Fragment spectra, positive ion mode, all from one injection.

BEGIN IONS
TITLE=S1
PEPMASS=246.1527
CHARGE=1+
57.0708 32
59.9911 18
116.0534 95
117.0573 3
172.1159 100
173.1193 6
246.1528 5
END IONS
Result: Ion C12H24NO2S+, likely [M+H]+ of C12H23NO2S; structure open. Estimated probability 0.98. Retention time: 26.2 min.
Candidates for C12H23NO2S [M+H]+, with the chance of each: CCCCN(CCCC)C(=S)C(=O)OCC (in silico), p=0.12 | not listed, p=0.88
Peak formulas, by exact mass: 57.0708 C4H9+ | 59.9911 CH2NS+ | 116.0534 C5H10NS+ | 172.1159 C9H18NS+ | 246.1528 C12H24NO2S+ precursor

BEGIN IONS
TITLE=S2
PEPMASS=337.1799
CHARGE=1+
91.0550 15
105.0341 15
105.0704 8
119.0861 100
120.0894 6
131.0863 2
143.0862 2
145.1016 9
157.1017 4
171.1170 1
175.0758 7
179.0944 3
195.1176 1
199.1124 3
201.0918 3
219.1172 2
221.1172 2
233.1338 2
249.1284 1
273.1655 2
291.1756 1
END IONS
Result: Tentative composition C22H25O3+. Estimated probability 0.81. Retention time: 24.9 min.
Peak formulas, by exact mass: 91.0550 C7H7+ | 105.0341 C7H5O+ | 105.0704 C8H9+ | 119.0861 C9H11+ | 145.1016 C11H13+ | 157.1017 C12H13+ | 175.0758 C11H11O2+

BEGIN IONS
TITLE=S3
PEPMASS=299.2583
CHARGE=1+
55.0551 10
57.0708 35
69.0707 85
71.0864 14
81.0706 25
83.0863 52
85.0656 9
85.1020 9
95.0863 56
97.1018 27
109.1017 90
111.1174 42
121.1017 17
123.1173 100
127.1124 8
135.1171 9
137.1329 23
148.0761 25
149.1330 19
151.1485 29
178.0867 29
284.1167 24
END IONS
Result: Level 3: related to FA 18:2;O, with +H2 (+2.0157 Da). 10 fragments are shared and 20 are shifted. Likely C18H34O3, observed as [M+H]+. The scaffold is a hypothesis. Retention time: 27.1 min.
Peak formulas, by exact mass: 55.0551 C4H7+ | 57.0708 C4H9+ | 69.0707 C5H9+ | 71.0864 C5H11+ | 81.0706 C6H9+ | 83.0863 C6H11+ | 85.0656 C5H9O+ | 85.1020 C6H13+ | 95.0863 C7H11+ | 97.1018 C7H13+ | 109.1017 C8H13+ | 111.1174 C8H15+ | 121.1017 C9H13+ | 123.1173 C9H15+ | 127.1124 C8H15O+ | 135.1171 C10H15+ | 137.1329 C10H17+ | 149.1330 C11H17+ | 151.1485 C11H19+

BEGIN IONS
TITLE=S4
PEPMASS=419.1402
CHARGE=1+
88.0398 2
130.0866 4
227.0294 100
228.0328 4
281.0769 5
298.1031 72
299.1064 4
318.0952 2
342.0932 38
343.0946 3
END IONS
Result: Ion C16H21F6N2O4+, likely [M+NH4]+ of C16H17F6NO4; structure open. Estimated probability 0.96. Retention time: 26.5 min.
Candidates for C16H17F6NO4 [M+NH4]+, with the chance of each: COC(=O)C(NC(=O)OCc1cc(C(F)(F)F)cc(C(F)(F)F)c1)C(C)C (in silico), p=0.16 | CCCC(NC(=O)OCc1cc(C(F)(F)F)cc(C(F)(F)F)c1)C(=O)OC (in silico), p=0.05 | not listed, p=0.79
Peak formulas, by exact mass: 130.0866 C6H12NO2+ | 227.0294 C6H6F3N2O4+ | 281.0769 C13H11F6+ | 298.1031 C13H14F6N+ | 342.0932 C14H14F6NO2+

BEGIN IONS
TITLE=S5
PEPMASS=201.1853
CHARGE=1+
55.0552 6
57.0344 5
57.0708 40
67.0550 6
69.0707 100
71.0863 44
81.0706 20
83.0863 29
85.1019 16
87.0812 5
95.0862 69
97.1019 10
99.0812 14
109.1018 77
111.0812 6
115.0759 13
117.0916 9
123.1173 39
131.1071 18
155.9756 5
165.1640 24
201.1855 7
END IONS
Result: Ion C12H25O2+, likely [M+H]+ of C12H24O2; structure open. Estimated probability 0.95. Retention time: 27.3 min.
Peak formulas, by exact mass: 55.0552 C4H7+ | 57.0344 C3H5O+ | 57.0708 C4H9+ | 67.0550 C5H7+ | 69.0707 C5H9+ | 71.0863 C5H11+ | 81.0706 C6H9+ | 83.0863 C6H11+ | 85.1019 C6H13+ | 87.0812 C5H11O+ | 95.0862 C7H11+ | 97.1019 C7H13+ | 99.0812 C6H11O+ | 109.1018 C8H13+ | 115.0759 C6H11O2+ | 117.0916 C6H13O2+ | 123.1173 C9H15+ | 131.1071 C7H15O2+ | 165.1640 C12H21+ | 201.1855 C12H25O2+ precursor

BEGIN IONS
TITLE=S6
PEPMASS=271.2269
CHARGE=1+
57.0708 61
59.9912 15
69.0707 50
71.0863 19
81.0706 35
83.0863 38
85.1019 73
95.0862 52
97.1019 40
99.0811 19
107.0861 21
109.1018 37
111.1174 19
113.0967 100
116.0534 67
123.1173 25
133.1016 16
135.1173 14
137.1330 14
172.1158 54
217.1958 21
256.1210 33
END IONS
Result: Ion C16H31O3+, likely [M+H]+ of C16H30O3; structure open. Estimated probability 0.95. Retention time: 27.1 min.
Candidates for C16H30O3 [M+H]+, with the chance of each: 10-keto palmitic acid, CCCCCCC(=O)CCCCCCCCC(=O)O, p=0.30 | not listed, p=0.70
Peak formulas, by exact mass: 57.0708 C4H9+ | 69.0707 C5H9+ | 71.0863 C5H11+ | 81.0706 C6H9+ | 83.0863 C6H11+ | 85.1019 C6H13+ | 95.0862 C7H11+ | 97.1019 C7H13+ | 99.0811 C6H11O+ | 107.0861 C8H11+ | 109.1018 C8H13+ | 111.1174 C8H15+ | 113.0967 C7H13O+ | 123.1173 C9H15+ | 133.1016 C10H13+ | 135.1173 C10H15+ | 137.1330 C10H17+ | 217.1958 C16H25+

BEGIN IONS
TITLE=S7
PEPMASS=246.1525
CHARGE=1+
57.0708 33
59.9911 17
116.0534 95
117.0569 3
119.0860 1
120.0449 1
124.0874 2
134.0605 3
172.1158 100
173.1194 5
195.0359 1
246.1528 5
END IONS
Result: Ion C12H24NO2S+, likely [M+H]+ of C12H23NO2S; structure open. Estimated probability 0.98. Retention time: 26.6 min.
Candidates for C12H23NO2S [M+H]+, with the chance of each: CCCCN(CCCC)C(=S)C(=O)OCC (in silico), p=0.12 | not listed, p=0.88
Peak formulas, by exact mass: 57.0708 C4H9+ | 59.9911 CH2NS+ | 116.0534 C5H10NS+ | 172.1158 C9H18NS+ | 246.1528 C12H24NO2S+ precursor

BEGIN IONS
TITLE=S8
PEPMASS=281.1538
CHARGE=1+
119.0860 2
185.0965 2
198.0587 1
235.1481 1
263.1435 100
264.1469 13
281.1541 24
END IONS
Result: Ion C19H21O2+, likely [M+H]+ of C19H20O2; structure open. Estimated probability 0.98. Retention time: 25.3 min.
Peak formulas, by exact mass: 263.1435 C19H19O+ | 281.1541 C19H21O2+ precursor

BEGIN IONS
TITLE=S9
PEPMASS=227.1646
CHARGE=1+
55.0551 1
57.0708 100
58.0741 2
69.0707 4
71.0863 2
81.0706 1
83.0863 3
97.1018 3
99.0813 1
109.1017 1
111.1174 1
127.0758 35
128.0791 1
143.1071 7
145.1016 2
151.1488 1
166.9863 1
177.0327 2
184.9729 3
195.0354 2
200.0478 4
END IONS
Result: Ion C13H23O3+, likely [M+H]+ of C13H22O3; structure open. Estimated probability 0.98. Retention time: 26.7 min.
Candidates for C13H22O3 [M+H]+, with the chance of each: 2,2,8,8-tetramethylnonane-3,5,7-trione, CC(C)(C)C(=O)CC(=O)CC(=O)C(C)(C)C, p=0.30 | 4-acetyl-2,2,6,6-tetramethylheptane-3,5-dione, CC(=O)C(C(=O)C(C)(C)C)C(=O)C(C)(C)C, p=0.07 | not listed, p=0.63
Peak formulas, by exact mass: 57.0708 C4H9+ | 127.0758 C7H11O2+ | 143.1071 C8H15O2+

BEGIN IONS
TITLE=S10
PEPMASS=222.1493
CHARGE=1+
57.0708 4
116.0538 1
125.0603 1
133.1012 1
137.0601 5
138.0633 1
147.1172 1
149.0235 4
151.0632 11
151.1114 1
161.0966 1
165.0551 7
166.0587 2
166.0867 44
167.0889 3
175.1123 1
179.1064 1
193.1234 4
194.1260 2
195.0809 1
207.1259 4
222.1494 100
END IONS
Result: Composition C13H20NO2+; not identified further. Estimated probability 0.99. Retention time: 25.5 min.
Peak formulas, by exact mass: 57.0708 C4H9+ | 137.0601 C8H9O2+ | 151.0632 C8H9NO2+• | 166.0867 C9H12NO2+ | 193.1234 C12H17O2+ | 207.1259 C12H17NO2+• | 222.1494 C13H20NO2+ precursor

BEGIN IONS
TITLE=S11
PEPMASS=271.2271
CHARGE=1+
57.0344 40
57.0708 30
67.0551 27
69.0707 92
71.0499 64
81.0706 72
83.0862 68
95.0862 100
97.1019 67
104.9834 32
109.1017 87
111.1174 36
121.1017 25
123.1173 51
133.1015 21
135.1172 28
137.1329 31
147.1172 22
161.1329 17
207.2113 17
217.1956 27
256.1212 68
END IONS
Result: Ion C16H31O3+, likely [M+H]+ of C16H30O3; structure open. Likely class: Fatty Acyls. Estimated probability 0.91. Retention time: 26.2 min.
Peak formulas, by exact mass: 57.0344 C3H5O+ | 57.0708 C4H9+ | 67.0551 C5H7+ | 69.0707 C5H9+ | 71.0499 C4H7O+ | 81.0706 C6H9+ | 83.0862 C6H11+ | 95.0862 C7H11+ | 97.1019 C7H13+ | 109.1017 C8H13+ | 111.1174 C8H15+ | 121.1017 C9H13+ | 123.1173 C9H15+ | 133.1015 C10H13+ | 135.1172 C10H15+ | 137.1329 C10H17+ | 147.1172 C11H15+ | 207.2113 C15H27+ | 217.1956 C16H25+

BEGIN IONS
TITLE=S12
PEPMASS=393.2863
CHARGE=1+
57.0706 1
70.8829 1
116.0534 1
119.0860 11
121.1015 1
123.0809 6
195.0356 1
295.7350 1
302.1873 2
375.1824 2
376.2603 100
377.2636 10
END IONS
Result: Tentative composition C21H37N4O3+. Estimated probability 0.79. Retention time: 25.5 min.
Peak formulas, by exact mass: 119.0860 C9H11+ | 123.0809 C8H11O+ | 376.2603 C21H34N3O3+

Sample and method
Source given for the study: environmental samples
Run details: method: hydroxyl derivatization
Data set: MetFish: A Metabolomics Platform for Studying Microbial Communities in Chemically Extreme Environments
